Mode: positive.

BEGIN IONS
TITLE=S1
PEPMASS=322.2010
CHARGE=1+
95.0855 8 C7H11+
109.1012 10 C8H13+
114.0662 10
135.0805 8 C9H11O+
151.0755 100 C9H11O2+
175.0749 4 C11H11O2+
177.0907 24 C11H13O2+
191.1065 13 C12H15O2+
203.1063 4
259.1678 9
269.1535 8 C18H21O2+ loss of 2 H2O + NH3
287.1637 34 C18H23O3+ loss of H2O + NH3
305.1741 76 C18H25O4+ loss of NH3
306.1768 7
END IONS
C18H28NO4+; most likely C18H24O4 as [M+NH4]+. No structure assigned. (p = 0.97). Retention 300 s.
Structure candidates for C18H24O4 [M+NH4]+, most likely first: CC(=CCCC1(C)CCc2cc(O)c(C)c(C)c2O1)C(=O)O (in silico) 0.15; not listed 0.85

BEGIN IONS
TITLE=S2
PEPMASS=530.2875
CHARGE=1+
57.0340 39 C3H5O+
67.0546 14 C5H7+
79.0544 14 C6H7+
81.0702 13 C6H9+
91.0543 20 C7H7+
93.0699 13 C7H9+
95.0856 16 C7H11+
103.0390 100 C4H7O3+
105.0701 14 C8H9+
119.0858 19 C9H11+
133.1012 12 C10H13+
157.0501 15 C7H9O4+
203.1793 12 C15H23+
389.2694 35 C24H37O4+
END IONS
The ion is C26H45NO8P+. Likely class: Glycerophospholipids. (p = 0.92). Retention 370 s.

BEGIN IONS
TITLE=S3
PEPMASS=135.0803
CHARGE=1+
60.9580 9
69.0340 8 C4H5O+ loss of C5H6
70.0043 11
71.0293 11
79.0095 42
81.0080 8
88.0147 12
91.0007 10
91.0543 66 C7H7+ loss of C2H4O
100.0059 20
105.0694 8 C8H9+ loss of CH2O
107.0855 100 C8H11+ loss of CO
109.0763 9
135.0806 22 C9H11O+ precursor
END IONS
The ion is C9H11O+. May be an in-source fragment. (p = 1.00). Retention 328 s.

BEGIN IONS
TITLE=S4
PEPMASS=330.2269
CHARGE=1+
57.0703 7 C4H9+
57.0889 3
71.0860 4 C5H11+
81.0700 7 C6H9+
84.0445 39 C4H6NO+
95.0855 14 C7H11+
102.0547 28 C4H8NO2+
109.1008 6 C8H13+
111.9395 4
130.0498 100 C5H8NO3+
148.0604 91 C5H10NO4+
202.1052 6
212.1930 4
END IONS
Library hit: glutamate dodecanoic acid; C17H31NO5; [M+H]+; CCCCCCCCCCCC(=O)NC(CCC(=O)O)C(=O)O. Branching and double-bond position are not determined by this spectrum. Retention 332 s.

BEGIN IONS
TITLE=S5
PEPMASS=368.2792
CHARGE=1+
60.0812 13 C3H10N+
67.0545 3
69.0702 3
81.0700 4 C6H9+
83.0856 2
85.0285 100 C4H5O2+
86.0317 2
95.0856 4
109.1012 4
123.1168 3
133.1011 3
144.1020 3
189.1638 6 C14H21+
368.2797 39 C21H38NO4+ precursor
END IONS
[M+H]+ of CAR 14:2, C21H37NO4 (rule-based lipid annotation). Retention 314 s.

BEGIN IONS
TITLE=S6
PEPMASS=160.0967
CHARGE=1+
57.0703 45 C4H9+
72.0810 34 C4H10N+ loss of C3H4O3
76.0395 33 C2H6NO2+ loss of C5H8O
85.0650 28 C5H9O+ loss of C2H5NO2
86.0602 17 C4H8NO+ loss of C3H6O2
98.0601 71 C5H8NO+ loss of C2H6O2
100.0757 67 C5H10NO+ loss of C2H4O2
114.0913 19 C6H12NO+ loss of CH2O2
114.1274 22
131.9740 19
132.9695 69
142.0862 100 C7H12NO2+ loss of H2O
150.9799 42
160.0969 37 C7H14NO3+ precursor
END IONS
C7H14NO3+; most likely C7H13NO3 as [M+H]+. No structure assigned. (p = 0.94). Retention 294 s.
Structure candidates for C7H13NO3 [M+H]+, most likely first: Gly-C5:0, CCCCC(=O)NCC(=O)O 0.08; Isovalerylglycine, CC(C)CC(=O)NCC(=O)O 0.05; 2-methylbutyrylglycine, CCC(C)C(=O)NCC(=O)O 0.03; not listed 0.84

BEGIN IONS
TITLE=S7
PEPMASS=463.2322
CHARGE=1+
85.0285 21 C4H5O2+
95.0127 10 C5H3O2+
113.0233 11 C5H5O3+
131.0339 9 C5H7O4+
141.0182 76 C6H5O4+
149.0598 9 C9H9O2+
159.0288 8 C6H7O5+
163.0753 8 C10H11O2+
165.0910 14 C10H13O2+
191.1066 100 C12H15O2+
205.1224 82 C13H17O2+
217.1224 25 C14H17O2+
245.1534 17 C16H21O2+
287.2000 52 C19H27O2+
END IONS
The ion is C25H35O8+. (p = 0.98). Retention 310 s.

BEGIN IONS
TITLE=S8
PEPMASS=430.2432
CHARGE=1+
57.0703 18 C4H9+
109.0648 6 C7H9O+
121.0648 22 C8H9O+
141.0182 20 C6H5O4+
159.0291 4 C6H7O5+
163.1118 95 C11H15O+
164.1148 5
177.1274 61 C12H17O+
178.1309 4
191.1442 4
219.1745 100 C15H23O+
220.1777 8
337.2531 4
412.2851 4
END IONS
C21H36NO8+; most likely C21H32O8 as [M+NH4]+. No structure assigned. (p = 0.95). Retention 294 s.

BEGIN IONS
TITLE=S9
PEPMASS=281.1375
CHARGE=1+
57.0339 10 C3H5O+
61.0288 8 C2H5O2+
69.0338 43 C4H5O+
81.0336 5 C5H5O+
83.0490 9 C5H7O+
85.0285 12 C4H5O2+
91.0391 7 C3H7O3+
107.0855 54 C8H11+
111.0440 7 C6H7O2+
119.0853 10 C9H11+
129.0547 9 C6H9O3+
135.0804 100 C9H11O+
136.0835 5
147.0650 8 C6H11O4+
END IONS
The ion is C15H21O5+. (p = 1.00). Retention 329 s.
Structure candidates for C15H22O6 [M+H-H2O]+, most likely first: Cc1ccc(C2OC(CO)C(O)C(C(O)CO)O2)cc1C 0.27; Cc1ccc(C2OCC(O)C(C(O)C(O)CO)O2)cc1C 0.09; Cc1ccc(C2OCC(O)C(C(O)C(O)CO)O2)c(C)c1 0.07; not listed 0.57

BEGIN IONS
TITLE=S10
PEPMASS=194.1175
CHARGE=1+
58.0656 15 C3H8N+
98.9865 5
107.0490 4 C7H7O+ loss of C4H9NO
111.9684 6
116.9972 7
129.9788 4
135.0078 11
135.0441 52 C8H7O2+ loss of C3H9N
152.9331 5
152.9741 6
153.0658 8
170.9435 16
170.9843 5
194.1175 100 C11H16NO2+ precursor
END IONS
The ion is C11H16NO2+. (p = 0.96). Retention 341 s.

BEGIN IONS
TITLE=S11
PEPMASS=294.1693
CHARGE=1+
161.0960 12 C11H13O+
165.0913 27 C10H13O2+
189.0909 16 C12H13O2+
189.1271 5 C13H17O+
203.1060 13 C13H15O2+ loss of C3H9NO2
213.1278 7 C15H17O+ loss of CH7NO3
215.1064 14 C14H15O2+ loss of C2H9NO2
217.1216 16 C14H17O2+ loss of C2H7NO2
226.0984 5
231.1380 92 C15H19O2+ loss of CH5NO2
241.1219 31 C16H17O2+ loss of 2 H2O + NH3
259.1326 100 C16H19O3+ loss of H2O + NH3
277.1433 98 C16H21O4+ loss of NH3
278.1472 7
END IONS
C16H24NO4+; most likely C16H20O4 as [M+NH4]+. No structure assigned. (p = 0.97). Retention 300 s.
Structure candidates for C16H20O4 [M+NH4]+, most likely first: CC1=C(C)C(=O)C(CCC2(C)CCC(=O)O2)=C(C)C1=O 0.24; CC(=CCC1=C(C)C(=O)C(C)=C(C)C1=O)CCC(=O)O 0.16; not listed 0.60

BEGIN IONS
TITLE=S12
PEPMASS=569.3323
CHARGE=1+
81.0700 7
95.0855 9
121.1010 10 C9H13+
135.1167 10 C10H15+
141.0180 16 C6H5O4+
147.1170 8 C11H15+
161.1322 14 C12H17+
175.1480 10 C13H19+
201.1637 13 C15H21+
215.1789 13 C16H23+
275.2012 7 C18H27O2+
339.2680 9 C24H35O+
357.2794 100 C24H37O2+
358.2825 10
END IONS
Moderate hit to 23-carboxy-7-hydroxy-24-norcholan-3-yl b-D-glucopyranosiduronic acid, CC(CCC(=O)O)C1CCC2C3C(O)CC4CC(OC5OC(C(=O)O)C(O)C(O)C5O)CCC4(C)C3CCC12C; C30H48O10 as [M+H]+. The formula is firmer than the structure. Could also be CC(CCC(=O)O)C1CCC2C3CCC4CC(OC5OC(C(=O)O)C(O)C(O)C5O)CCC4(C)C3CC(O)C12C. (Steroids and steroid derivatives). Retention 295 s.

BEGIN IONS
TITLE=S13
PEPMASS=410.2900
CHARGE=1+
60.0813 13 C3H10N+
67.0545 31 C5H7+
71.0858 6 C5H11+
81.0700 12 C6H9+
85.0285 16 C4H5O2+
91.0542 14 C7H7+
93.0699 6 C7H9+
99.0806 12 C6H11O+
107.0858 16 C8H11+
109.1013 28 C8H13+
119.0855 19 C9H11+
133.1015 23 C10H13+
189.1640 27 C14H21+
410.2905 100 C23H40NO5+ precursor
END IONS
[M+H]+ of CAR 16:3;O, C23H39NO5 (rule-based lipid annotation). Only the carbons, unsaturation and extra oxygens of the chain are known. Retention 309 s.

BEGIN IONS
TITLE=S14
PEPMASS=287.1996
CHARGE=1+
83.0857 5 C6H11+
109.1013 12 C8H13+
149.0598 36 C9H9O2+
163.0754 32 C10H11O2+
165.0908 29 C10H13O2+
175.0750 20 C11H11O2+
189.0909 9 C12H13O2+ loss of C7H14
191.1065 100 C12H15O2+ loss of C7H12
192.1100 10
205.1222 80 C13H17O2+ loss of C6H10
217.1225 51 C14H17O2+ loss of C5H10
231.1373 9 C15H19O2+ loss of C4H8
245.1532 42 C16H21O2+ loss of C3H6
287.1997 46 C19H27O2+ precursor
END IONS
The ion is C19H27O2+. Likely class: Prenol lipids. (p = 0.99). Retention 309 s.

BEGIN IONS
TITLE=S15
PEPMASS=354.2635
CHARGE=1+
60.0813 5 C3H10N+
81.0701 14 C6H9+
85.0285 100 C4H5O2+
95.0856 8 C7H11+
109.1013 8 C8H13+
121.1009 4
123.1168 4 C9H15+
147.0768 4
175.1488 4 C13H19+
198.7630 4
215.1763 4
295.1884 4
308.9006 13
354.2646 51 C20H36NO4+ precursor
END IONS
Level 3: CAR 13:2 | C20H35NO4 | [M+H]+. Retention 301 s.

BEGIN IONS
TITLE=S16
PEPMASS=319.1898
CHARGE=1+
93.0699 5 C7H9+
97.1012 5 C7H13+
125.0961 6 C8H13O+
137.0962 5 C9H13O+
149.0960 13 C10H13O+
165.0910 100 C10H13O2+
177.0907 10 C11H13O2+
189.0910 8 C12H13O2+
191.1066 5 C12H15O2+
203.1064 22 C13H15O2+
205.1222 5 C13H17O2+
283.1685 19 C19H23O2+ loss of 2 H2O
301.1791 21 C19H25O3+ loss of H2O
319.1901 8 C19H27O4+ precursor
END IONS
The ion is C19H27O4+. (p = 1.00). Retention 294 s.

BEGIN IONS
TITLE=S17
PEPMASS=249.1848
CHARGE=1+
81.0700 26 C6H9+
91.0543 22 C7H7+
93.0700 32 C7H9+
95.0853 24 C7H11+
105.0700 22 C8H9+
107.0857 26 C8H11+
109.1013 21 C8H13+
119.0859 39 C9H11+
121.1015 26 C9H13+
133.1011 48 C10H13+
135.1168 28 C10H15+
147.1168 32 C11H15+
189.1639 84 C14H21+ loss of C2H4O2
249.1842 100 C16H25O2+ precursor
END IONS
The ion is C16H25O2+. (p = 1.00). Retention 295 s.

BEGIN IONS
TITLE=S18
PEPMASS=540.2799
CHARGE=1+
141.0179 2
163.0751 2
177.0909 2
205.1223 43 C13H17O2+
206.1250 3
219.1380 42 C14H19O2+
220.1413 3
231.1378 12 C15H19O2+
245.1534 2
259.1691 6 C17H23O2+
269.1902 4 C19H25O+
301.2155 100 C20H29O2+
302.2189 10
END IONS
C27H42NO10+; most likely C27H38O10 as [M+NH4]+. No structure assigned. Likely class: Prenol lipids. (p = 0.98). Retention 333 s.

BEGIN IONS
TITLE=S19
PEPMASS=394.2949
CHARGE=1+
60.0812 20 C3H10N+
67.0546 5 C5H7+
79.0544 5 C6H7+
81.0700 10 C6H9+
85.0285 100 C4H5O2+
93.0699 11 C7H9+
95.0855 8 C7H11+
107.0855 8 C8H11+
121.1013 5 C9H13+
135.1167 6 C10H15+
144.1019 5 C7H14NO2+
157.0497 5 C7H9O4+
191.1794 5 C14H23+
394.2955 67 C23H40NO4+ precursor
END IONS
The ion is C23H40NO4+. Likely class: Fatty Acyls. (p = 1.00). Retention 333 s.

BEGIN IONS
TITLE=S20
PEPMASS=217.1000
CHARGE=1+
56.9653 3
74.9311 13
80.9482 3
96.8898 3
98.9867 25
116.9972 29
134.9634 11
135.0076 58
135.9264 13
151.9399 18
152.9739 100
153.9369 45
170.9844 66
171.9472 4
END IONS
No annotation. Retention 380 s.

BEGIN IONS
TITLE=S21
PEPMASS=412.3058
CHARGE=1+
60.0812 15 C3H10N+
67.0546 4 C5H7+
81.0699 9 C6H9+
85.0285 100 C4H5O2+
93.0698 4
95.0856 7 C7H11+
107.0853 8 C8H11+
109.1012 9 C8H13+
121.1012 10 C9H13+
133.0647 12 C9H9O+
135.1169 8 C10H15+
144.1017 4
145.0497 11 C6H9O4+
412.3066 71 C23H42NO5+ precursor
END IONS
Level 3: CAR 16:2;O | C23H41NO5 | [M+H]+. Retention 313 s.

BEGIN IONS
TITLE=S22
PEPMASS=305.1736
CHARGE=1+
95.0854 6 C7H11+
109.1014 8 C8H13+
135.0806 7 C9H11O+
151.0754 100 C9H11O2+
175.0752 6 C11H11O2+
177.0911 28 C11H13O2+
189.0914 10 C12H13O2+
191.1063 16 C12H15O2+
203.1066 6 C13H15O2+
231.1382 5 C15H19O2+ loss of C3H6O2
259.1332 5 C16H19O3+ loss of C2H6O
259.1694 8 C17H23O2+ loss of CH2O2
287.1643 12 C18H23O3+ loss of H2O
305.1759 12 C18H25O4+ precursor
END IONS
The ion is C18H25O4+. Likely class: Benzopyrans. (p = 1.00). Retention 300 s.

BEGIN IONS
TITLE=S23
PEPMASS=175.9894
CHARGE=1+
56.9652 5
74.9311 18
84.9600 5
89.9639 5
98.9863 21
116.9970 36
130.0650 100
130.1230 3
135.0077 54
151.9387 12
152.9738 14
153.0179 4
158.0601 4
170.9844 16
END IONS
Not annotated. Retention 318 s.

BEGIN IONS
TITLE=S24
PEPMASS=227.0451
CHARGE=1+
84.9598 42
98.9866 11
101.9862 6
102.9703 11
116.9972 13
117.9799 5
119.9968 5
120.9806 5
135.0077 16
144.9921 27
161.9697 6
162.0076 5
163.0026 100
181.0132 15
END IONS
Unknown. Retention 338 s.

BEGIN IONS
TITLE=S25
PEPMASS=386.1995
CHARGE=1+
67.0544 31 C5H7+
81.0701 43 C6H9+
85.0285 39 C4H5O2+
93.0699 32 C7H9+
95.0856 39 C7H11+
107.0857 30 C8H11+
109.1012 46 C8H13+
121.1010 43 C9H13+
122.0270 100 C3H8NO2S+
163.1483 59 C12H19+
164.0375 65 C5H10NO3S+
187.1478 42 C14H19+
205.1591 43 C14H21O+
223.1688 54 C14H23O2+
END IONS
Tentative composition C19H32NO5S+. (p = 0.57). Retention 292 s.

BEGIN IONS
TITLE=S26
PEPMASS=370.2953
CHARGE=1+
60.0812 13 C3H10N+
80.9478 1
81.0699 1
85.0285 100 C4H5O2+
109.1011 2
121.9301 1
143.0939 1
151.1286 1
196.8626 1
311.2216 5 C18H31O4+ loss of C3H9N
370.2958 46 C21H40NO4+ precursor
END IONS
Fragments are those of a acylcarnitine. Mass fits CAR 14:1, C21H39NO4, as [M+H]+. Retention 331 s.

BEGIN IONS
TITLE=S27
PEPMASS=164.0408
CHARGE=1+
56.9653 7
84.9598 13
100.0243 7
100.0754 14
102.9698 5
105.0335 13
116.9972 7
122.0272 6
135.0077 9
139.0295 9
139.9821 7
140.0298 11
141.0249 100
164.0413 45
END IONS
Unassigned. Retention 291 s.

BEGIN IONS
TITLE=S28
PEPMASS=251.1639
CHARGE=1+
67.0546 6 C5H7+
69.0702 8 C5H9+
80.9480 20
81.0700 9 C6H9+
119.0855 5 C9H11+
121.0284 100 C7H5O2+
121.1008 6 C9H13+
122.0318 5
133.1011 6 C10H13+
139.0389 97 C7H7O3+
168.9463 8
209.1171 35 C12H17O3+ loss of C3H6
211.1079 47
225.9659 5
END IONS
C15H23O3+; most likely C15H22O3 as [M+H]+. No structure assigned. Likely class: Benzene and substituted derivatives. (p = 0.97). Retention 315 s.
Structure candidates for C15H22O3 [M+H]+, most likely first: 2-Ethylhexyl salicylate, CCCCC(CC)COC(=O)c1ccccc1O 0.17; Octylparaben, CCCCCCCCOC(=O)c1ccc(O)cc1 0.04; propan-2-yl 4-pentoxybenzoate, CCCCCOc1ccc(C(=O)OC(C)C)cc1 0.03; not listed 0.76

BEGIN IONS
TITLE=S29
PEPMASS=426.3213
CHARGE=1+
107.0857 3 C8H11+
145.1012 4 C11H13+
147.1169 3 C11H15+
159.1169 4 C12H15+
199.1479 4 C15H19+
213.1641 7 C16H21+
227.1789 3 C17H23+
245.1535 5
319.2421 6
337.2522 7 C24H33O+ loss of H11NO4
355.2633 100 C24H35O2+ loss of H9NO3
356.2666 13
373.2736 30 C24H37O3+ loss of 2 H2O + NH3
374.2774 4
END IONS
C24H40O5, seen as [M+NH4]+. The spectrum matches cholic acid, CC12CCC(O)CC1CC(O)C1C2CC(O)C2(C)C(C(C)CCC(=O)O)CCC12 (MSI level 2). No standard was run, so an isomer is possible. Compound class: Steroids and steroid derivatives. Retention 297 s.

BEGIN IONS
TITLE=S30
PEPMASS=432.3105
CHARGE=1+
76.0396 49 C2H6NO2+
81.0699 22 C6H9+
107.0854 16 C8H11+
121.1012 16 C9H13+
135.1167 14 C10H15+
147.1167 14 C11H15+
149.1327 17 C11H17+
158.0816 26 C7H12NO3+ (piece *C(C)CCC(=O)NCC(=O)O)
175.1485 16 C13H19+
201.1635 23 C15H21+
215.1795 20 C16H23+
321.2569 30 C24H33+
339.2676 36 C24H35O+ loss of C2H7NO3
414.2994 100 C26H40NO3+ loss of H2O
END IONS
Neutral formula C26H43NO5 ([M+H-H2O]+); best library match Glycoursodeoxycholic acid, SMILES CC(CCC(=O)NCC(=O)O)C1CCC2C3C(O)CC4CC(O)CCC4(C)C3CCC12C. No standard was run, so an isomer is possible. Class: Lipids and lipid-like molecules > Steroids and steroid derivatives. Retention 303 s.

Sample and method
Organism or sample type: Homo sapiens
MS platform: Q Exactive
Preparation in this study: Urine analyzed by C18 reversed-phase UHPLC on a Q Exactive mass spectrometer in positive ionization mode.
This injection: material: urine; method: C18 RP-UHPLC positive mode, Q Exactive; clinical group: healthy
Project: SEED Grants - - Urine
